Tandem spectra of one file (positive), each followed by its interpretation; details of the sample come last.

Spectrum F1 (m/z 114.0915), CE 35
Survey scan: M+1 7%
MAIN PEAKS [> 15 %]	79.0547 [C6H7+] 114.0919 [precursor]
OTHER PEAKS [≤ 15 %]	55.0545 [C4H7+] 67.0546 [C5H7+] 68.0498 [C4H6N+] 69.0703 [C5H9+] 71.0829 72.0812 [C4H10N+] 86.0967 [C5H12N+] 95.0497 96.0812 [C6H10N+] 97.0653 [C6H9O+]
Composition C6H12NO+; not identified further. Estimated probability 1.00. It comes off at 9.0 min.

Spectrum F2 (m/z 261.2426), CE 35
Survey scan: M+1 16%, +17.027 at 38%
MAIN PEAKS [> 15 %]	57.0702 [C4H9+] 59.0495 [C3H7O+] 71.0860 [C5H11+] 85.1016 [C6H13+] 103.0759 [C5H11O2+]
OTHER PEAKS [≤ 15 %]	112.8961 121.0865 [C5H13O3+] 160.9017 188.9968 202.9359 230.8294 247.9297
C15H33O3+; most likely C15H32O3 as [M+H]+. No structure assigned. Likely class: Organooxygen compounds. Estimated probability 0.97. It comes off at 9.0 min.
Candidates for C15H32O3 [M+H]+, with the chance of each: 1-[2-(2-methoxyethoxy)ethoxy]decane, CCCCCCCCCCOCCOCCOC 0.45; something else 0.55

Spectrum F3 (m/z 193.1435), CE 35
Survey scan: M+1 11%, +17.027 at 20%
MAIN PEAKS [> 15 %]	59.0496 [C3H7O+]
OTHER PEAKS [≤ 15 %]	55.9421 57.0338 [C3H5O+] 145.8864
Composition C9H21O4+; not identified further. Estimated probability 0.94. It comes off at 9.0 min.
Candidates for C9H20O4 [M+H]+, with the chance of each: 2-[2-(2-hydroxypropoxy)propoxy]propan-1-ol, CC(O)COC(C)COC(C)CO 0.30; CC(CO)OCCCOCCCO (in silico) 0.03; something else 0.67

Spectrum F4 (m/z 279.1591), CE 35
MAIN PEAKS [> 15 %]	57.0702 [C4H9+] 59.0495 [C3H7O+] 103.0759 [C5H11O2+] 149.0240 [C8H5O3+] 219.0577
OTHER PEAKS [≤ 15 %]	71.0859 [C5H11+] 85.1015 [C6H13+] 86.1047 104.0792 121.0291 121.0867 201.0470
Composition C16H23O4+; not identified further. Likely class: Benzene and substituted derivatives. Estimated probability 1.00. It comes off at 9.0 min.
Candidates for C16H22O4 [M+H]+, with the chance of each: Diisobutyl phthalate, CC(C)COC(=O)c1ccccc1C(=O)OCC(C)C 0.16; Octyl hydrogen phthalate, CCCCCCCCOC(=O)c1ccccc1C(=O)O 0.07; Dibutyl phthalate, CCCCOC(=O)c1ccccc1C(=O)OCCCC 0.05; something else 0.72

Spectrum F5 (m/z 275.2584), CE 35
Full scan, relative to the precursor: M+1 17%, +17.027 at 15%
MAIN PEAKS [> 15 %]	57.0703 [C4H9+] 59.0496 [C3H7O+] 71.0860 [C5H11+] 85.1017 [C6H13+]
OTHER PEAKS [≤ 15 %]	69.0701 [C5H9+] 97.1016 117.0914 [C6H13O2+]
C16H35O3+; most likely C16H34O3 as [M+H]+. No structure assigned. Estimated probability 0.99. It comes off at 9.1 min.
Candidates for C16H34O3 [M+H]+, with the chance of each: 1-(1-decoxypropan-2-yloxy)propan-2-ol, CCCCCCCCCCOCC(C)OCC(C)O 0.11; CC(C)CCCC(C)CCOCC(C)OCC(C)O (in silico) 0.08; something else 0.81

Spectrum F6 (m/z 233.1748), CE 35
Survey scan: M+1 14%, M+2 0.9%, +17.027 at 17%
MAIN PEAKS [> 15 %]	57.0339 [C3H5O+] 59.0495 [C3H7O+]
OTHER PEAKS [≤ 15 %]	81.0701 [C6H9+] 115.0758 [C6H11O2+] 184.8827
C12H25O4+; most likely C12H24O4 as [M+H]+. No structure assigned. Estimated probability 0.92. It comes off at 9.1 min.

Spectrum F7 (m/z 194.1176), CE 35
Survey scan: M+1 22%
MAIN PEAKS [> 15 %]	58.0654 [C3H8N+] 59.0494 [C3H7O+] 107.0494 [C7H7O+] 135.0449 [C8H7O2+] 194.1182 [precursor]
OTHER PEAKS [≤ 15 %]	140.0911
Composition C11H16NO2+; not identified further. Estimated probability 1.00. It comes off at 9.1 min.
Candidates for C11H16NO2 [M]+, with the chance of each: (4-carboxyphenyl)methyl-trimethylazanium, C[N+](C)(C)Cc1ccc(C(=O)O)cc1 0.33; something else 0.67

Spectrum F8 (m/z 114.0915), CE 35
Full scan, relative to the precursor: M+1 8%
MAIN PEAKS [> 15 %]	114.0919 [precursor]
OTHER PEAKS [≤ 15 %]	62.0073 67.0545 [C5H7+] 68.0498 [C4H6N+] 69.0703 [C5H9+] 72.0812 [C4H10N+] 78.1007 79.0546 [C6H7+] 95.0494 96.0813 [C6H10N+] 97.0650 [C6H9O+]
C6H12NO+; most likely C6H11NO as [M+H]+. No structure assigned. Estimated probability 0.89. It comes off at 9.1 min.
Candidates for C6H11NO [M+H]+, with the chance of each: Caprolactam, OC1=NCCCCC1 0.36; something else 0.64

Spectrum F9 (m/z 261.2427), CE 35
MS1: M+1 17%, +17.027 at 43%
MAIN PEAKS [> 15 %]	57.0703 [C4H9+] 59.0495 [C3H7O+] 71.0860 [C5H11+] 85.1016 [C6H13+] 103.0759 [C5H11O2+]
OTHER PEAKS [≤ 15 %]	92.8842 112.8960 114.0382 121.0863 160.9019 172.9886 250.2581 252.0810
C15H33O3+; most likely C15H32O3 as [M+H]+. No structure assigned. Likely class: Organooxygen compounds. Estimated probability 0.97. It comes off at 9.1 min.
Candidates for C15H32O3 [M+H]+, with the chance of each: 1-[2-(2-methoxyethoxy)ethoxy]decane, CCCCCCCCCCOCCOCCOC 0.45; something else 0.55

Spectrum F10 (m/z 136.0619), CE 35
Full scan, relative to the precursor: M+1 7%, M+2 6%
MAIN PEAKS [> 15 %]	119.0356 [C5H3N4+] 136.0625 [precursor]
OTHER PEAKS [≤ 15 %]	92.0248 [C4H2N3+]
Composition C5H6N5+; not identified further. Estimated probability 1.00. It comes off at 9.1 min.

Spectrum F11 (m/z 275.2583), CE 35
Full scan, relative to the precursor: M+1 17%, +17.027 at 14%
MAIN PEAKS [> 15 %]	57.0703 [C4H9+] 59.0496 [C3H7O+] 71.0860 [C5H11+] 85.1017 [C6H13+]
OTHER PEAKS [≤ 15 %]	69.0702 [C5H9+] 83.0858 117.0915 [C6H13O2+]
C16H35O3+; most likely C16H34O3 as [M+H]+. No structure assigned. Estimated probability 0.99. It comes off at 9.2 min.
Candidates for C16H34O3 [M+H]+, with the chance of each: 1-(1-decoxypropan-2-yloxy)propan-2-ol, CCCCCCCCCCOCC(C)OCC(C)O 0.11; CC(C)CCCC(C)CCOCC(C)OCC(C)O (in silico) 0.08; something else 0.81

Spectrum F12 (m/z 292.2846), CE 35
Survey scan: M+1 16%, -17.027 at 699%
MAIN PEAKS [> 15 %]	57.0703 [C4H9+] 59.0495 [C3H7O+] 71.0860 [C5H11+] 85.1017 [C6H13+]
OTHER PEAKS [≤ 15 %]	69.0701 99.1171 [C7H15+] 117.0916 [C6H13O2+] 135.1022 [C6H15O3+] 160.9020
C16H38NO3+; most likely C16H34O3 as [M+NH4]+. No structure assigned. Estimated probability 0.95. It comes off at 9.2 min.

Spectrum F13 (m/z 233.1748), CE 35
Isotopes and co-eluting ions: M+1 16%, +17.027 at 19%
MAIN PEAKS [> 15 %]	57.0339 [C3H5O+] 59.0495 [C3H7O+]
OTHER PEAKS [≤ 15 %]	79.0273 79.9899 81.0700 [C6H9+] 99.0809 [C6H11O+] 109.9965 211.1970 225.8582
Composition C12H25O4+; not identified further. Estimated probability 0.98. It comes off at 9.2 min.
Candidates, with the chance of each: C=CCOCC(C)OCC(C)OCC(C)O as [M+H]+ 0.05; Tetrapropylene glycol, CC(O)COC(C)COC(C)COC(C)CO as [M+H-H2O]+ 0.05; something else 0.90

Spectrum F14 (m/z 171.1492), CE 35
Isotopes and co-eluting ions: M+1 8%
MAIN PEAKS [> 15 %]	55.0545 [C4H7+] 72.0448 [C3H6NO+] 89.0713 [C3H9N2O+] 112.8960 171.1497 [precursor]
OTHER PEAKS [≤ 15 %]	134.1724
C9H19N2O+; most likely C9H18N2O as [M+H]+. No structure assigned. Estimated probability 0.95. It comes off at 9.2 min.
Candidates for C9H18N2O [M+H]+, with the chance of each: 3-Cyclohexyl-1,1-dimethylurea, CN(C)C(=O)NC1CCCCC1 0.25; something else 0.75

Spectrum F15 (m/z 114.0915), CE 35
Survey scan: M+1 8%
MAIN PEAKS [> 15 %]	114.0919 [precursor]
OTHER PEAKS [≤ 15 %]	53.0167 56.9273 67.0544 [C5H7+] 68.0497 [C4H6N+] 69.0703 [C5H9+] 72.0812 [C4H10N+] 78.0982 79.0547 [C6H7+] 86.0968 [C5H12N+] 87.0926 96.0814 [C6H10N+] 97.0653 [C6H9O+]
C6H12NO+; most likely C6H11NO as [M+H]+. No structure assigned. Estimated probability 0.89. It comes off at 9.2 min.
Candidates for C6H11NO [M+H]+, with the chance of each: Caprolactam, OC1=NCCCCC1 0.35; something else 0.65

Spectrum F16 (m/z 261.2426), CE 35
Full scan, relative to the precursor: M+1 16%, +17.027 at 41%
MAIN PEAKS [> 15 %]	57.0703 [C4H9+] 59.0495 [C3H7O+] 71.0860 [C5H11+] 85.1017 [C6H13+] 103.0759 [C5H11O2+]
OTHER PEAKS [≤ 15 %]	105.0159 112.8963 117.1238 160.9016 223.8217
C15H33O3+; most likely C15H32O3 as [M+H]+. No structure assigned. Likely class: Organooxygen compounds. Estimated probability 0.97. It comes off at 9.2 min.
Candidates for C15H32O3 [M+H]+, with the chance of each: 1-[2-(2-methoxyethoxy)ethoxy]decane, CCCCCCCCCCOCCOCCOC 0.45; something else 0.55

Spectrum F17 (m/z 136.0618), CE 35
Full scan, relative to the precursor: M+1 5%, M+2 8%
MAIN PEAKS [> 15 %]	119.0357 [C5H3N4+] 136.0624 [precursor]
OTHER PEAKS [≤ 15 %]	54.9536 109.0114
Composition C5H6N5+; not identified further. Estimated probability 1.00. It comes off at 9.2 min.

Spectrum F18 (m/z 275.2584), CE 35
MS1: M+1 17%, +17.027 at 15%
MAIN PEAKS [> 15 %]	57.0703 [C4H9+] 59.0495 [C3H7O+] 71.0860 [C5H11+] 85.1017 [C6H13+]
OTHER PEAKS [≤ 15 %]	69.0701 [C5H9+] 117.0916 [C6H13O2+]
C16H35O3+; most likely C16H34O3 as [M+H]+. No structure assigned. Estimated probability 0.99. It comes off at 9.2 min.
Candidates for C16H34O3 [M+H]+, with the chance of each: 1-(1-decoxypropan-2-yloxy)propan-2-ol, CCCCCCCCCCOCC(C)OCC(C)O 0.11; CC(C)CCCC(C)CCOCC(C)OCC(C)O (in silico) 0.08; something else 0.81

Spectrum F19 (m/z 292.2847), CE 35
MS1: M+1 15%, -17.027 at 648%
MAIN PEAKS [> 15 %]	57.0703 [C4H9+] 59.0495 [C3H7O+] 71.0859 [C5H11+] 85.1016 [C6H13+] 117.0915 [C6H13O2+]
OTHER PEAKS [≤ 15 %]	57.0338 69.0701 135.1021 [C6H15O3+]
C16H38NO3+; most likely C16H34O3 as [M+NH4]+. No structure assigned. Estimated probability 0.95. It comes off at 9.2 min.

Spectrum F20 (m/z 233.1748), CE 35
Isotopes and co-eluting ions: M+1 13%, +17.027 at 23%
MAIN PEAKS [> 15 %]	57.0339 [C3H5O+] 59.0494 [C3H7O+]
OTHER PEAKS [≤ 15 %]	78.0120 81.0701 [C6H9+] 97.0651 [C6H9O+] 211.0786
Composition C12H25O4+; not identified further. Estimated probability 0.98. It comes off at 9.2 min.
Candidates, with the chance of each: C=CCOCC(C)OCC(C)OCC(C)O as [M+H]+ 0.05; Tetrapropylene glycol, CC(O)COC(C)COC(C)COC(C)CO as [M+H-H2O]+ 0.05; something else 0.90

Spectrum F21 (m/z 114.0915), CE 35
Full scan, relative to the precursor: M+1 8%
MAIN PEAKS [> 15 %]	114.0919 [precursor]
OTHER PEAKS [≤ 15 %]	69.0703 [C5H9+] 79.0547 [C6H7+] 86.9628 96.0813 [C6H10N+] 97.0652 [C6H9O+] 104.1213
Composition C6H12NO+; not identified further. Estimated probability 1.00. It comes off at 9.3 min.

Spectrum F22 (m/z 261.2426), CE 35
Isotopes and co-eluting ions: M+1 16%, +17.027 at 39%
MAIN PEAKS [> 15 %]	57.0703 [C4H9+] 59.0495 [C3H7O+] 71.0860 [C5H11+] 85.1016 [C6H13+] 103.0758 [C5H11O2+]
OTHER PEAKS [≤ 15 %]	94.9224 112.8962 121.1179 160.9016 177.2241 243.8531
C15H33O3+; most likely C15H32O3 as [M+H]+. No structure assigned. Likely class: Organooxygen compounds. Estimated probability 0.97. It comes off at 9.3 min.
Candidates for C15H32O3 [M+H]+, with the chance of each: 1-[2-(2-methoxyethoxy)ethoxy]decane, CCCCCCCCCCOCCOCCOC 0.45; something else 0.55

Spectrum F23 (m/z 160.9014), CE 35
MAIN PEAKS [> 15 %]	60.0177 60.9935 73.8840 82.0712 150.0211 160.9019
Not annotated. It comes off at 9.3 min.

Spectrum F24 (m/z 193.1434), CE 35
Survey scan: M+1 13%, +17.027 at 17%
MAIN PEAKS [> 15 %]	59.0495 [C3H7O+]
OTHER PEAKS [≤ 15 %]	57.0338 [C3H5O+] 94.9071 120.1592 144.9320 162.8184 184.9542
Composition C9H21O4+; not identified further. Estimated probability 0.95. It comes off at 9.3 min.
Candidates for C9H20O4 [M+H]+, with the chance of each: 2-[2-(2-hydroxypropoxy)propoxy]propan-1-ol, CC(O)COC(C)COC(C)CO 0.26; CC(CO)OCCCOCCCO (in silico) 0.04; CCOCCC(OCC)OCCO (in silico) 0.03; something else 0.67

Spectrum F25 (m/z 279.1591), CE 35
MAIN PEAKS [> 15 %]	57.0703 [C4H9+] 59.0495 [C3H7O+] 103.0759 [C5H11O2+] 149.0240 [C8H5O3+] 219.0575
OTHER PEAKS [≤ 15 %]	60.0528 71.0860 [C5H11+] 85.1015 [C6H13+] 104.0791 121.0289 [C7H5O2+] 121.0864 [C5H13O3+] 201.0469
C16H23O4+; most likely C16H22O4 as [M+H]+. No structure assigned. Likely class: Benzene and substituted derivatives. Estimated probability 1.00. It comes off at 9.3 min.
Candidates for C16H22O4 [M+H]+, with the chance of each: Dibutyl phthalate, CCCCOC(=O)c1ccccc1C(=O)OCCCC 0.30; MEHP, CCCCC(CC)COC(=O)c1ccccc1C(=O)O 0.09; Diisobutyl phthalate, CC(C)COC(=O)c1ccccc1C(=O)OCC(C)C 0.06; Octyl hydrogen phthalate, CCCCCCCCOC(=O)c1ccccc1C(=O)O 0.05; something else 0.50

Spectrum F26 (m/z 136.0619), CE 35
MAIN PEAKS [> 15 %]	119.0355 [C5H3N4+] 136.0623 [precursor]
OTHER PEAKS [≤ 15 %]	119.0401
Composition C5H6N5+; not identified further. Estimated probability 1.00. It comes off at 9.3 min.

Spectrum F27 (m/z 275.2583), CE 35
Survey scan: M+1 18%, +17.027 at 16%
MAIN PEAKS [> 15 %]	57.0703 [C4H9+] 59.0495 [C3H7O+] 71.0860 [C5H11+] 85.1017 [C6H13+]
OTHER PEAKS [≤ 15 %]	69.0701 [C5H9+] 83.0858 117.0914 [C6H13O2+]
C16H35O3+; most likely C16H34O3 as [M+H]+. No structure assigned. Estimated probability 0.99. It comes off at 9.3 min.
Candidates for C16H34O3 [M+H]+, with the chance of each: 1-(1-decoxypropan-2-yloxy)propan-2-ol, CCCCCCCCCCOCC(C)OCC(C)O 0.11; CC(C)CCCC(C)CCOCC(C)OCC(C)O (in silico) 0.08; something else 0.81

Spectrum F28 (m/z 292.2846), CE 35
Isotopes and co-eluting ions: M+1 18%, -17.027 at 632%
MAIN PEAKS [> 15 %]	57.0703 [C4H9+] 59.0495 [C3H7O+] 71.0860 [C5H11+] 85.1017 [C6H13+]
OTHER PEAKS [≤ 15 %]	69.0701 117.0916 [C6H13O2+] 135.1023 [C6H15O3+] 160.9020
C16H38NO3+; most likely C16H34O3 as [M+NH4]+. No structure assigned. Estimated probability 0.95. It comes off at 9.3 min.

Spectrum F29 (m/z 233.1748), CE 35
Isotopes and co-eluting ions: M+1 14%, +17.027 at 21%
MAIN PEAKS [> 15 %]	57.0339 [C3H5O+] 59.0494 [C3H7O+]
OTHER PEAKS [≤ 15 %]	64.0749 89.0217 209.1885
Composition C12H25O4+; not identified further. Estimated probability 0.97. It comes off at 9.3 min.
Candidates, with the chance of each: Tetrapropylene glycol, CC(O)COC(C)COC(C)COC(C)CO as [M+H-H2O]+ 0.06; CC=COC(C)COCC(C)OCC(C)O as [M+H]+ (in silico) 0.04; something else 0.90

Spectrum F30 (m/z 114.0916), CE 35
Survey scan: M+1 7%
MAIN PEAKS [> 15 %]	79.0547 [C6H7+] 114.0919 [precursor]
OTHER PEAKS [≤ 15 %]	55.0181 [C3H3O+] 67.0546 [C5H7+] 68.0499 [C4H6N+] 69.0703 [C5H9+] 72.0811 [C4H10N+] 86.0969 [C5H12N+] 95.0496 96.0813 [C6H10N+] 97.0652 [C6H9O+]
Composition C6H12NO+; not identified further. Estimated probability 1.00. It comes off at 9.4 min.

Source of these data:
Organism or sample type: Vibrio cholerae
Acquired on: Thermo Fusion Orbitrap
Study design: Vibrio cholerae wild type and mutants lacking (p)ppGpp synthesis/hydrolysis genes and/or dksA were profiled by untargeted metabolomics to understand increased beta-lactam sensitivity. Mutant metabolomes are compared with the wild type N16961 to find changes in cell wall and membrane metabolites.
Method: hilic pos
Material: bacterial cells
Strain: N16961 background
Run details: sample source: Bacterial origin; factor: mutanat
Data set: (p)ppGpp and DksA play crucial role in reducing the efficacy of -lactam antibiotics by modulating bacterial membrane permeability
